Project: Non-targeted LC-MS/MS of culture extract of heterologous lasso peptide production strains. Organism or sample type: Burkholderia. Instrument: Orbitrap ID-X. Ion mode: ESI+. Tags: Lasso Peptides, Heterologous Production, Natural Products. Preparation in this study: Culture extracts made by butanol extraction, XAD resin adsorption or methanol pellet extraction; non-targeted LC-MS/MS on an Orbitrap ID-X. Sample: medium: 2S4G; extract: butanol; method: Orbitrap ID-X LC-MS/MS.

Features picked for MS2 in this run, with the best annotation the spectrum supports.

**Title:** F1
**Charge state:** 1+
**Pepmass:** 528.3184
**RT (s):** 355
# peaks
72.0808 = 0.22 "C4H10N+"
86.0964 = 0.50 "C5H12N+"
159.0917 = 1.00 "C10H11N2+"
183.1493 = 0.84 "C10H19N2O+"
211.1443 = 0.50 "C11H19N2O2+"
256.1448 = 0.21 "C15H18N3O+"
284.1398 = 0.27 "C16H18N3O2+"
301.1550 = 0.74 "C17H21N2O3+"
318.1812 = 0.54 "C17H24N3O3+"
397.2234 = 0.21 "C22H29N4O3+"
Interpretation: Ion C28H42N5O5+, likely [M+H]+ of C28H41N5O5; structure open.

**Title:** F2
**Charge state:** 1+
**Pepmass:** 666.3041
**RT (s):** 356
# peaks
84.0444 = 0.36 "C4H6NO+"
120.0808 = 0.53 "C8H10N+"
130.0652 = 0.41 "C9H8N+"
159.0917 = 0.81 "C10H11N2+"
214.0978 = 0.92 "C12H12N3O+"
276.1346 = 1.00 "C14H18N3O3+"
277.1189 = 0.73
294.1454 = 0.54
345.1709 = 0.44
373.1664 = 0.50 "C22H21N4O2+"
Interpretation: Ion C36H40N7O6+, likely [M+H]+ of C36H39N7O6; structure open. Class: Polypeptides.
Candidates for C36H39N7O6 [M+H]+, with the chance of each: NC(=O)CCC(NC(=O)C(Cc1c[nH]c2ccccc12)NC(=O)C(N)Cc1c[nH]c2ccccc12)C(=O)NC(Cc1ccccc1)C(=O)O (in silico) 0.16; something else 0.84

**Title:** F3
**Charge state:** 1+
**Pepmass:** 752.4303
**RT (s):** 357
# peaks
86.0963 = 0.42 "C5H12N+"
159.0918 = 0.42 "C10H11N2+"
171.0768 = 0.83
313.1881 = 0.37
341.1832 = 0.56
426.2734 = 0.65
454.2675 = 0.35
639.3466 = 0.35
724.4367 = 0.58 "C39H56F2N7O4+ loss of CO"
752.4295 = 1.00 "precursor"
Interpretation: C40H56F2N7O5+ fits the precursor and fragments; [M+H]+ of C40H55F2N7O5. Structure not assigned.

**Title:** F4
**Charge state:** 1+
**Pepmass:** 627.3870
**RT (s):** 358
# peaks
86.0964 = 0.12 "C5H12N+"
125.0709 = 0.29 "C6H9N2O+"
159.0918 = 0.14 "C10H11N2+"
199.1806 = 0.09 "C11H23N2O+"
256.1447 = 0.50 "C15H18N3O+"
284.1398 = 0.74 "C16H18N3O2+"
287.1396 = 0.27 "C16H19N2O3+"
302.1502 = 0.04
304.1661 = 0.27 "C16H22N3O3+"
401.2186 = 1.00 "C21H29N4O4+"
Interpretation: Ion C33H51N6O6+, likely [M+H]+ of C33H50N6O6; structure open. Class: Polypeptides.
Candidates for C33H50N6O6 [M+H]+, with the chance of each: CCC(C)C(N)C(=O)NC(C(=O)N1CCCC1C(=O)NC(Cc1c[nH]c2ccccc12)C(=O)NC(C(=O)O)C(C)C)C(C)CC (in silico) 0.08; CCC(C)C(NC(=O)C(N)CC(C)C)C(=O)N1CCCC1C(=O)NC(Cc1c[nH]c2ccccc12)C(=O)NC(C(=O)O)C(C)C (in silico) 0.07; something else 0.85

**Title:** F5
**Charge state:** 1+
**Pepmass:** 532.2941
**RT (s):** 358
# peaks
126.0218 = 0.38 "C2H8NO3S+"
188.0706 = 0.12 "C11H10NO2+"
208.0639 = 0.28 "C7H14NO4S+"
227.1432 = 0.20 "C16H19O+"
253.1588 = 0.18 "C18H21O+"
253.1949 = 0.15 "C19H25+"
317.2265 = 0.22 "C24H29+"
335.2367 = 1.00 "C24H31O+"
460.2516 = 0.45 "C26H38NO4S+ loss of H8O4"
478.2613 = 0.27 "C26H40NO5S+ loss of 3 H2O"
Interpretation: Ion C26H46NO8S+, likely [M+H]+ of C26H45NO8S; structure open. Class: Steroids and steroid derivatives.
Candidates for C26H45NO8S [M+H]+, with the chance of each: CC(CCC(=O)NCCS(=O)(=O)O)C1CCC2C3C(O)CC4C(O)C(O)CCC4(C)C3CC(O)C12C 0.05; CC(CCC(=O)NCCS(=O)(=O)O)C1CCC2C3C(O)C(O)C4CC(O)CCC4(C)C3CC(O)C12C (in silico) 0.04; CC(CCC(=O)NCCS(=O)(=O)O)C1CCC2(O)C3C(O)CC4CC(O)CC(O)C4(C)C3CCC12C 0.04; something else 0.87

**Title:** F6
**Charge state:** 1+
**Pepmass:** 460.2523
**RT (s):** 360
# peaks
126.0219 = 0.40 "C2H8NO3S+"
208.0639 = 0.18 "C7H14NO4S+"
209.1326 = 0.17 "C16H17+"
211.1481 = 0.13 "C16H19+"
227.1431 = 0.25 "C16H19O+"
235.1482 = 0.27 "C18H19+"
253.1586 = 0.29 "C18H21O+"
317.2263 = 0.37 "C24H29+"
335.2364 = 1.00 "C24H31O+"
460.2530 = 0.12 "precursor"
Interpretation: Level 3: related to the [M+H-2H2O]+ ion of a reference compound, CC(CCC(=O)NCCS(=O)(=O)O)C1CCC2C3C(O)CC4CC(=O)CCC4(C)C3CC(O)C12C, with -H2O (-18.0106 Da). That gives C26H38NO4S+. The formula is firmer than the structure. Co-elutes with F5, which gives this ion as a fragment: possibly formed in the source.

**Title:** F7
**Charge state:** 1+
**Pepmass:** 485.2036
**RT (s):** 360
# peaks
70.0647 = 0.10 "C4H8N+"
91.0538 = 1.00 "C7H7+"
149.1069 = 0.09 "C9H13N2+"
237.1390 = 0.22 "C16H17N2+"
273.0990 = 0.28 "C13H13N4O3+"
281.1504 = 0.20 "C14H21N2O4+"
335.1244 = 0.11 "C16H19N2O6+"
352.1514 = 0.10 "C16H22N3O6+"
358.1901 = 0.09 "C23H24N3O+"
397.1782 = 0.10
Interpretation: Ion C24H29N4O7+, likely [M+H]+ of C24H28N4O7; structure open.

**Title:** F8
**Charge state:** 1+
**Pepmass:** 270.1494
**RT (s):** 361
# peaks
57.0698 = 0.09 "C4H9+"
130.0652 = 0.19 "C9H8N+"
154.0654 = 0.07 "C11H8N+"
167.0733 = 0.06
168.0811 = 1.00 "C12H10N+"
181.0891 = 0.10
182.0969 = 0.16 "C13H12N+ loss of C4H8O2"
210.1285 = 0.28 "C15H16N+ loss of C2H4O2"
224.1441 = 0.14 "C16H18N+ loss of CH2O2"
270.1500 = 0.09 "precursor"
Interpretation: The ion is C17H20NO2+.

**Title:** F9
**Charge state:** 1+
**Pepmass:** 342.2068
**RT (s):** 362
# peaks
70.0651 = 0.15 "C4H8N+"
103.0543 = 0.15 "C8H7+"
107.0492 = 0.08 "C7H7O+"
131.0494 = 0.07 "C9H7O+"
194.1541 = 0.19 "C12H20NO+"
199.1313 = 0.06
222.1126 = 0.07 "C12H16NO3+"
228.1387 = 0.60 "C15H18NO+"
242.1543 = 0.10 "C16H20NO+"
342.2066 = 1.00 "precursor"
Interpretation: The ion is C21H28NO3+.

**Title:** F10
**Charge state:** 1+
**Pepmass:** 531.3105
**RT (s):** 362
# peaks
126.0220 = 0.17 "C2H8NO3S+"
227.1435 = 0.17 "C16H19O+"
235.1487 = 0.09 "C18H19+"
253.1591 = 0.16
317.2271 = 0.30
335.2373 = 1.00
353.2478 = 0.32
460.2521 = 0.35 "C26H38NO4S+ loss of H9NO3"
478.2621 = 0.39 "C26H40NO5S+ loss of 2 H2O + NH3"
496.2728 = 0.36 "C26H42NO6S+ loss of H2O + NH3"
Interpretation: Ion C26H47N2O7S+, likely [M+NH4]+ of C26H43NO7S; structure open. Class: Steroids and steroid derivatives.
Candidates for C26H43NO7S [M+NH4]+, with the chance of each: 7-oxo-taurodeoxycholate, CC(CCC(=O)NCCS(=O)(=O)O)C1CCC2C3C(=O)CC4CC(O)CCC4(C)C3CC(O)C12C 0.44; something else 0.56

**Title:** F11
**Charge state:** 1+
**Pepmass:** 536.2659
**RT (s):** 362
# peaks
148.0034 = 1.00
148.0248 = 0.01
159.0911 = 0.02
264.1342 = 0.03
375.2295 = 0.04
393.2403 = 0.12
411.2505 = 0.86 "C24H36NaO4+"
500.2425 = 0.04
518.2536 = 0.06
536.2640 = 0.12 "precursor"
Interpretation: C26H43NO7S, [M+Na]+, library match (level 2). SMILES O=C1CCC2(C)C(C1)CC(O)C1C2CC(O)C2(C)C(C(C)CCC(=O)NCCS(=O)(=O)O)CCC12

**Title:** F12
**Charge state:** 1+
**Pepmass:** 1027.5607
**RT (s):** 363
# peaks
126.0219 = 0.06 "C2H8NO3S+"
227.1430 = 0.09 "C16H19O+"
253.1588 = 0.09
317.2265 = 0.18
335.2366 = 0.71
353.2470 = 0.28
460.2512 = 0.49 "C26H38NO4S+"
478.2610 = 0.77
496.2718 = 1.00
514.2820 = 0.32
Interpretation: The ion is C52H87N2O14S2+. Class: Steroids and steroid derivatives.

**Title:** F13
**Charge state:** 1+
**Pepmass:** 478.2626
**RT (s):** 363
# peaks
126.0220 = 0.51 "C2H8NO3S+"
199.1483 = 0.19 "C15H19+"
208.0643 = 0.20 "C7H14NO4S+"
209.1327 = 0.15 "C16H17+"
227.1434 = 0.32 "C16H19O+"
253.1590 = 0.14 "C18H21O+"
317.2270 = 0.34 "C24H29+"
335.2372 = 1.00 "C24H31O+"
353.2478 = 0.34 "C24H33O2+"
478.2621 = 0.18 "precursor"
Interpretation: The ion is C26H40NO5S+. Class: Steroids and steroid derivatives. Possibly an in-source product of F10.

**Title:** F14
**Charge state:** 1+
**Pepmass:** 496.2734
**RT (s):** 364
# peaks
86.0963 = 0.32 "C5H12N+"
126.0219 = 0.25 "C2H8NO3S+"
227.1432 = 0.30 "C16H19O+"
254.1511 = 0.30 "C14H22O4+•"
317.2267 = 0.34 "C24H29+"
335.2369 = 1.00 "C24H31O+"
337.2443 = 0.66 "C20H35NOS+•"
353.2475 = 0.36 "C24H33O2+"
355.2541 = 0.26
462.2545 = 0.25
Interpretation: The ion is C26H42NO6S+. Class: Steroids and steroid derivatives.

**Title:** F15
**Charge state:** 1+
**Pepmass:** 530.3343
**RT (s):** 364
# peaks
72.0808 = 0.53 "C4H10N+"
86.0965 = 0.43 "C5H12N+"
127.0867 = 0.89 "C6H11N2O+"
159.0919 = 0.58 "C10H11N2+"
187.0869 = 0.44 "C11H11N2O+"
245.1865 = 0.31 "C12H25N2O3+"
258.1604 = 0.55 "C15H20N3O+"
272.1764 = 0.18 "C16H22N3O+"
286.1557 = 1.00 "C16H20N3O2+"
301.1554 = 0.25 "C17H21N2O3+"
Interpretation: Ion C28H44N5O5+, likely [M+H]+ of C28H43N5O5; structure open.

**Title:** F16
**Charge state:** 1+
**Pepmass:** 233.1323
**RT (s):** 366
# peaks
57.0698 = 1.00 "C4H9+"
61.0105 = 0.10 "C2H5S+"
72.0442 = 0.26 "C3H6NO+"
78.0370 = 0.12 "C2H8NS+"
85.0646 = 0.19 "C5H9O+"
102.0371 = 0.30 "C4H8NS+"
131.0638 = 0.14 "C5H11N2S+"
132.0478 = 0.13 "C5H10NOS+"
149.0745 = 0.35 "C5H13N2OS+ loss of C5H8O"
156.1020 = 0.34 "C8H14NO2+ loss of C2H7NS"
Interpretation: Ion C10H21N2O2S+, likely [M+H]+ of C10H20N2O2S; structure open. Class: Carboxylic acids and derivatives.
Candidates for C10H20N2O2S [M+H]+, with the chance of each: CCC(C)C(=O)NCCC(=O)NCCS (in silico) 0.15; something else 0.85

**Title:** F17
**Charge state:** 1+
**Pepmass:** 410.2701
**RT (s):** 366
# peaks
76.0392 = 0.58 "C2H6NO2+"
157.1012 = 0.63 "C12H13+"
158.0812 = 0.39 "C7H12NO3+"
209.1327 = 0.71 "C16H17+"
227.1432 = 0.55 "C16H19O+"
235.1485 = 0.48 "C18H19+"
253.1589 = 0.39 "C18H21O+"
313.1526 = 0.36
317.2266 = 0.76 "C24H29+ loss of C2H7NO3"
335.2368 = 1.00 "C24H31O+ loss of C2H5NO2"
Interpretation: Best ion formula, uncertain: C26H36NO3+.

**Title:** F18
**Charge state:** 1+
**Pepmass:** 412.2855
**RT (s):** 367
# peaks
76.0393 = 0.72 "C2H6NO2+"
158.0813 = 0.54 "C7H12NO3+"
159.1170 = 0.35 "C12H15+"
199.1483 = 0.37 "C15H19+"
209.1328 = 0.59 "C16H17+"
213.1642 = 0.53 "C16H21+"
227.1433 = 0.43 "C16H19O+"
319.2424 = 0.75 "C24H31+ loss of C2H7NO3"
337.2527 = 1.00 "C24H33O+ loss of C2H5NO2"
412.2854 = 0.48 "precursor"
Interpretation: The ion is C26H38NO3+. Class: Steroids and steroid derivatives.

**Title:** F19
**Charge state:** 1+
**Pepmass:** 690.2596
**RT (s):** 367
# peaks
130.0650 = 0.07 "C9H8N+"
136.0757 = 0.21 "C8H10NO+"
159.0916 = 1.00 "C10H11N2+"
170.0602 = 0.04
176.0378 = 0.05 "C6H10NO3S+"
280.1084 = 0.09
329.1496 = 0.08
334.1219 = 0.15
344.1060 = 0.16
362.1165 = 0.27
Interpretation: Ion C35H40N5O8S+, likely [M+H]+ of C35H39N5O8S; structure open. Class: Polypeptides.
Candidates for C35H39N5O8S [M+H]+, with the chance of each: CS(=O)CCC(NC=O)C(=O)NC(Cc1c[nH]c2ccccc12)C(=O)NC(Cc1ccc(O)cc1)C(=O)NC(Cc1ccccc1)C(=O)O (in silico) 0.15; something else 0.85

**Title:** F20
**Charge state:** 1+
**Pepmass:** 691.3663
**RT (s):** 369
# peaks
84.0807 = 0.47 "C5H10N+"
86.0963 = 1.00 "C5H12N+"
120.0808 = 0.74 "C8H10N+"
201.1240 = 0.83 "C9H17N2O3+"
207.1134 = 0.91 "C11H15N2O2+"
229.1191 = 0.43
298.1411 = 0.90
445.2108 = 0.48 "C24H31NO7+•"
548.3091 = 0.39 "C27H42N5O7+"
576.3058 = 0.53
Interpretation: Ion C33H51N6O10+, likely [M+H]+ of C33H50N6O10; structure open. Class: Polypeptides.

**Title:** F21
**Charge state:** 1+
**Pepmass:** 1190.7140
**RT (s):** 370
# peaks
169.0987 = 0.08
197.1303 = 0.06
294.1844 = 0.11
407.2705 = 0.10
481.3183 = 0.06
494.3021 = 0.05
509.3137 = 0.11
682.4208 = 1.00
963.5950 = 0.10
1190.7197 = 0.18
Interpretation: Unassigned.

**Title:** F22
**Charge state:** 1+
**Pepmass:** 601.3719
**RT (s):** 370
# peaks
86.0964 = 0.62 "C5H12N+"
141.1023 = 0.27 "C7H13N2O+"
143.1180 = 0.56 "C7H15N2O+"
159.0918 = 1.00 "C10H11N2+"
171.1130 = 0.38 "C8H15N2O2+"
272.1765 = 0.26 "C16H22N3O+"
284.1976 = 0.36 "C14H26N3O3+"
300.1715 = 0.42 "C17H22N3O2+"
301.1555 = 0.69 "C17H21N2O3+"
318.1819 = 0.60 "C17H24N3O3+"
Interpretation: Ion C31H49N6O6+, likely [M+H]+ of C31H48N6O6; structure open. Class: Polypeptides.

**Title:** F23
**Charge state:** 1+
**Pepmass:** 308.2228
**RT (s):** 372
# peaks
122.0602 = 0.07 "C7H8NO+"
123.0681 = 0.04
136.0759 = 0.07 "C8H10NO+"
178.1232 = 0.03 "C11H16NO+"
179.1309 = 0.10 "C11H17NO+•"
192.1386 = 0.04 "C12H18NO+"
206.1546 = 0.01
262.2172 = 0.09 "C17H28NO+ loss of CH2O2"
290.2123 = 0.51 "C18H28NO2+ loss of H2O"
308.2228 = 1.00 "precursor"
Interpretation: Ion C18H30NO3+, likely [M+H]+ of C18H29NO3; structure open. Class: Pyridines and derivatives.

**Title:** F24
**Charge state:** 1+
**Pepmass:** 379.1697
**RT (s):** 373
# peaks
88.0215 = 0.38 "C3H6NS+"
91.0542 = 0.59 "C7H7+"
99.0553 = 0.32 "C4H7N2O+"
137.0235 = 0.29 "C7H5O3+"
142.0864 = 0.31 "C7H12NO2+"
159.0589 = 0.61 "C6H11N2OS+"
184.0971 = 0.25 "C9H14NO3+"
243.0883 = 0.40 "C14H13NO3+•"
244.0914 = 1.00 "C15H16OS+•"
379.1664 = 0.34 "precursor"
Interpretation: The ion is C19H27N2O4S+.
Candidates for C19H28N2O5S [M+H-H2O]+, with the chance of each: CC(C)(CO)C(O)C(=O)NCCC(=O)NCCSC(=O)Cc1ccccc1 (in silico) 0.13; something else 0.87

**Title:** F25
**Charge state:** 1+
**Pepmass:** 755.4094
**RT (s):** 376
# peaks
155.0815 = 0.53 "C7H11N2O2+"
217.1339 = 0.66 "C13H17N2O+"
302.1506 = 0.63 "C16H20N3O3+"
371.2084 = 0.56 "C20H27N4O3+"
399.2037 = 0.39
456.2246 = 1.00
541.3132 = 0.70
569.3083 = 0.92 "C29H41N6O6+"
624.3141 = 0.41 "C31H42N7O7+"
737.3975 = 0.53 "C37H53N8O8+ loss of H2O"
Interpretation: Ion C37H55N8O9+, likely [M+H]+ of C37H54N8O9; structure open. Class: Carboxylic acids and derivatives.

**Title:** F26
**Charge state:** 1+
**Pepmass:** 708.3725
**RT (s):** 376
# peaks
86.0966 = 0.29 "C5H12N+"
130.0654 = 0.41 "C9H8N+"
214.0826 = 0.38 "C8H12N3O4+"
246.1243 = 0.32 "C13H16N3O2+"
274.1192 = 0.53 "C14H16N3O3+"
279.1711 = 0.17 "C15H23N2O3+"
331.1403 = 0.81
402.2139 = 0.32
430.2086 = 0.36 "C21H28N5O5+"
572.3218 = 1.00
Interpretation: Ion C36H50N7O8+, likely [M+H]+ of C36H49N7O8; structure open. Class: Polypeptides.

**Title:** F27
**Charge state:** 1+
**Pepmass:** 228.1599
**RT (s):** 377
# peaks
57.0698 = 1.00 "C4H9+"
68.0494 = 0.37 "C4H6N+"
69.0527 = 0.19
74.0599 = 0.16 "C3H8NO+"
86.0600 = 0.53 "C4H8NO+"
86.0963 = 0.71 "C5H12N+"
87.0633 = 0.28
87.0997 = 0.49
91.0542 = 0.47 "C7H7+"
102.0549 = 0.22 "C4H8NO2+"
Interpretation: The ion is C12H22NO3+. This ion alone may not settle the call.

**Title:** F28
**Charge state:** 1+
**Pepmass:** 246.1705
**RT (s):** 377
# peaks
56.0495 = 0.39 "C3H6N+"
57.0698 = 0.72 "C4H9+"
70.0651 = 0.21 "C4H8N+"
71.0684 = 0.07
72.0807 = 0.06 "C4H10N+"
74.0600 = 1.00 "C3H8NO+"
102.0550 = 0.40 "C4H8NO2+"
120.0656 = 0.78 "C4H10NO3+"
120.0809 = 0.13 "C8H10N+"
121.0843 = 0.13
Interpretation: The ion is C12H24NO4+. Class: Carboxylic acids and derivatives.

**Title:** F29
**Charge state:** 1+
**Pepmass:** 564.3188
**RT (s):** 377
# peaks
86.0962 = 0.08 "C5H12N+"
130.0650 = 0.09 "C9H8N+"
159.0916 = 0.14 "C10H11N2+"
187.0866 = 0.12 "C11H11N2O+"
200.1432 = 0.11 "C14H18N+"
227.1543 = 0.09 "C15H19N2+"
255.1493 = 0.29 "C16H19N2O+"
265.1549 = 0.20 "C14H21N2O3+"
272.1761 = 1.00 "C16H22N3O+"
300.1710 = 0.39 "C17H22N3O2+"
Interpretation: Ion C31H42N5O5+, likely [M+H]+ of C31H41N5O5; structure open. Class: Polypeptides.

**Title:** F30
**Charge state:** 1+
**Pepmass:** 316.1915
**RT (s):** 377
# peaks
72.0804 = 0.09 "C4H10N+"
81.0695 = 0.09 "C6H9+"
91.0538 = 0.13 "C7H7+"
105.0695 = 0.15 "C8H9+"
119.0725 = 0.62 "C8H9N+•"
120.0804 = 0.32 "C8H10N+"
132.0804 = 0.14 "C9H10N+"
151.1113 = 0.18 "C10H15O+"
152.1066 = 0.13 "C9H14NO+"
270.1854 = 1.00 "C18H24NO+ loss of CH2O2"
Interpretation: Ion C19H26NO3+, likely [M+H]+ of C19H25NO3; structure open. Class: Carboxylic acids and derivatives.

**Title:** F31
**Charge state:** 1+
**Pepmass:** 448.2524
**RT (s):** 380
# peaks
86.0600 = 0.22 "C4H8NO+"
120.0808 = 0.52 "C8H10N+"
126.0220 = 0.62 "C2H8NO3S+"
132.0657 = 1.00 "C5H10NO3+"
145.1014 = 0.17 "C11H13+"
199.1486 = 0.15 "C15H19+"
209.1332 = 0.27 "C16H17+"
227.1439 = 0.14 "C16H19O+"
305.2279 = 0.34
323.2386 = 0.35
Interpretation: The ion is C25H38NO4S+. This ion alone may not settle the call.

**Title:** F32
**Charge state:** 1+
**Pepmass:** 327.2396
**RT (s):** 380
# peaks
60.0556 = 0.20
70.0651 = 0.95 "C4H8N+"
112.0869 = 0.31 "C5H10N3+"
115.0865 = 0.34 "C5H11N2O+"
116.0706 = 0.51 "C5H10NO2+"
135.1169 = 0.16 "C10H15+"
158.0925 = 1.00 "C6H12N3O2+"
175.1191 = 0.51 "C6H15N4O2+"
268.1913 = 0.18 "C15H26NO3+ loss of CH5N3"
327.2395 = 0.42 "precursor"
Interpretation: Ion C16H31N4O3+, likely [M+H]+ of C16H30N4O3; structure open. Class: Carboxylic acids and derivatives.

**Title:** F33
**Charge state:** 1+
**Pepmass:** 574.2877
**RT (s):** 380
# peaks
86.0964 = 0.23 "C5H12N+"
120.0807 = 0.25 "C8H10N+"
199.1077 = 0.50 "C9H15N2O3+"
207.1128 = 0.33 "C11H15N2O2+"
227.1027 = 1.00 "C10H15N2O4+"
235.1078 = 0.15 "C12H15N2O3+"
296.1244 = 0.44 "C13H18N3O5+"
314.1347 = 0.72 "C13H20N3O6+"
433.2077 = 0.18 "C21H29N4O6+"
461.2018 = 0.17 "C22H29N4O7+"
Interpretation: Ion C28H40N5O8+, likely [M+H]+ of C28H39N5O8; structure open. Class: Carboxylic acids and derivatives.
Candidates for C28H39N5O8 [M+H]+, with the chance of each: CCC(C)C1NC(=O)C(Cc2ccccc2)NC(=O)C(CO)NC(=O)C(CCC(=O)O)NC(=O)C2CCCN2C1=O (in silico) 0.09; CC(C)CC1NC(=O)C(Cc2ccccc2)NC(=O)C(CO)NC(=O)C(CCC(=O)O)NC(=O)C2CCCN2C1=O (in silico) 0.03; something else 0.88

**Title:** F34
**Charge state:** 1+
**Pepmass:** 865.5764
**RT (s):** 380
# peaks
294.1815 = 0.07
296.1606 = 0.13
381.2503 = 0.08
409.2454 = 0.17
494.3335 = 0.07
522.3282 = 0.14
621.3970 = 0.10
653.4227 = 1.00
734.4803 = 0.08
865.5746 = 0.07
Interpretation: Unknown.

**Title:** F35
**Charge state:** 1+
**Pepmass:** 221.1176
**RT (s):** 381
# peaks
79.0541 = 0.10 "C6H7+"
91.0541 = 0.24 "C7H7+"
105.0698 = 1.00 "C8H9+"
107.0491 = 0.29 "C7H7O+"
133.1013 = 0.07 "C10H13+ loss of C3H4O3"
135.0804 = 0.24 "C9H11O+ loss of C4H6O2"
163.1119 = 0.10 "C11H15O+ loss of C2H2O2"
165.0913 = 0.21 "C10H13O2+ loss of C3H4O"
193.1228 = 0.24 "C12H17O2+ loss of CO"
221.1181 = 0.10 "precursor"
Interpretation: The ion is C13H17O3+.

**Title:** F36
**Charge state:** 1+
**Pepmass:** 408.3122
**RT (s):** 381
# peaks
74.0236 = 0.50 "C2H4NO2+"
81.0699 = 0.14 "C6H9+"
95.0855 = 0.15 "C7H11+"
109.1012 = 0.14 "C8H13+"
114.0550 = 0.17 "C5H8NO2+"
135.1169 = 0.19 "C10H15+"
149.1326 = 0.14 "C11H17+"
154.0863 = 0.28 "C8H12NO2+"
372.2902 = 1.00 "C24H38NO2+ loss of 2 H2O"
390.3010 = 0.80 "C24H40NO3+ loss of H2O"
Interpretation: Ion C24H42NO4+, likely [M+H]+ of C24H41NO4; structure open. Class: Steroids and steroid derivatives.
Candidates for C24H41NO4 [M+H]+, with the chance of each: CC(CC(N)C(=O)O)C1CCC2C3CCC4CC(O)CCC4(C)C3CC(O)C12C (in silico) 0.05; CC(CC(N)C(=O)O)C1CCC2C3C(O)CC4CCCCC4(C)C3CC(O)C12C 0.04; CC(CC(N)C(=O)O)C1CCC2C3C(O)CC4CC(O)CCC4(C)C3CCC12C (in silico) 0.04; something else 0.87

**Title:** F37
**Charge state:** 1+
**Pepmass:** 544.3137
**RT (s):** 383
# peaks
132.0809 = 0.13 "C9H10N+"
169.1338 = 0.38 "C9H17N2O+"
188.1437 = 0.30 "C13H18N+"
197.1289 = 0.18 "C10H17N2O2+"
229.1341 = 0.21 "C14H17N2O+"
245.1655 = 0.43 "C15H21N2O+"
257.1291 = 0.13 "C15H17N2O2+"
272.1614 = 0.55 "C12H22N3O4+"
273.1607 = 1.00 "C16H21N2O2+"
441.2869 = 0.14 "C25H37N4O3+"
Interpretation: Ion C28H42N5O6+, likely [M+H]+ of C28H41N5O6; structure open. Class: Carboxylic acids and derivatives.

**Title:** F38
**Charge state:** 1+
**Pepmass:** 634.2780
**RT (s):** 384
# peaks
130.0652 = 0.12 "C9H8N+"
132.0808 = 0.11 "C9H10N+"
159.0918 = 1.00 "C10H11N2+"
170.0603 = 0.07 "C11H8NO+"
187.0868 = 0.08 "C11H11N2O+"
216.1134 = 0.10 "C12H14N3O+"
244.1084 = 0.17 "C13H14N3O2+"
245.0925 = 0.24 "C13H13N2O3+"
374.1505 = 0.12 "C22H20N3O3+"
391.1772 = 0.22 "C22H23N4O3+"
Interpretation: Ion C35H36N7O5+, likely [M+H]+ of C35H35N7O5; structure open. Class: Polypeptides.
